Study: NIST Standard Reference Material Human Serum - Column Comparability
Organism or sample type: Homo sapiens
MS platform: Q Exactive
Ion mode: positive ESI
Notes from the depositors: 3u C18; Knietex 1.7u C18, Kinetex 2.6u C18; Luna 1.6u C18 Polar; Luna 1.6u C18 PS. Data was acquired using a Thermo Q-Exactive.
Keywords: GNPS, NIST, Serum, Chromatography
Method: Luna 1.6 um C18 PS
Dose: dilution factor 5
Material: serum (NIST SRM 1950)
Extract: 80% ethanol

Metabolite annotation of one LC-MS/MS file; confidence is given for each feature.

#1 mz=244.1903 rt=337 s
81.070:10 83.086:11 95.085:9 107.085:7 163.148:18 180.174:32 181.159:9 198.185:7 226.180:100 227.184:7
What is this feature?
C13H26NO3+; most likely C13H25NO3 as [M+H]+. No structure assigned. Class: Fatty Acyls. Estimated probability 0.99.
Peaks:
  81.070 C6H9+ loss of C7H17NO3
  83.086 C6H11+ loss of C7H15NO3
  95.085 C7H11+ loss of C6H15NO3
  107.085 C8H11+ loss of C5H15NO3
  163.148 C12H19+ loss of CH7NO3
  180.174 C12H22N+ loss of CH2O2 + H2O
  181.159 C12H21O+ loss of CH5NO2
  198.185 C12H24NO+ loss of CH2O2
  226.180 C13H24NO2+ loss of H2O
Structure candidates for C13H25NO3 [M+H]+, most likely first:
  13-amino-13-oxotridecanoic acid, NC(=O)CCCCCCCCCCCC(=O)O (in silico) 0.21
  none of these 0.79

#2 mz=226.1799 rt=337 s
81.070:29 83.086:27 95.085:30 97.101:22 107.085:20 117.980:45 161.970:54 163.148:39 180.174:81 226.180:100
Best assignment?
Ion formula C13H24NO2+; adduct and structure open. Estimated probability 1.00.
Peaks:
  81.070 C6H9+ loss of C7H15NO2
  83.086 C6H11+ loss of C7H13NO2
  95.085 C7H11+ loss of C6H13NO2
  97.101 C7H13+ loss of C6H11NO2
  107.085 C8H11+ loss of C5H13NO2
  163.148 C12H19+ loss of CH5NO2
  180.174 C12H22N+ loss of CH2O2
  226.180 C13H24NO2+ precursor
Structure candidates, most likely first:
  13-amino-13-oxotridecanoic acid, NC(=O)CCCCCCCCCCCC(=O)O as [M+H-H2O]+ (in silico) 0.09
  azacyclotetradecane-2,14-dione, O=C1CCCCCCCCCCCC(=O)N1 as [M+H]+ 0.05
  none of these 0.86

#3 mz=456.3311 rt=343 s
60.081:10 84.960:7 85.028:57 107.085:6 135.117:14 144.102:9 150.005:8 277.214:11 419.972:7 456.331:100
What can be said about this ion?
Fragments are those of a acylcarnitine. Mass fits CAR 18:2;O2, C25H45NO6, as [M+H]+. Only the carbons, unsaturation and extra oxygens of the chain are known.
Peaks:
  60.081 C3H10N+
  85.028 C4H5O2+
  107.085 C8H11+
  135.117 C10H15+
  144.102 C7H14NO2+
  456.331 C25H46NO6+ precursor
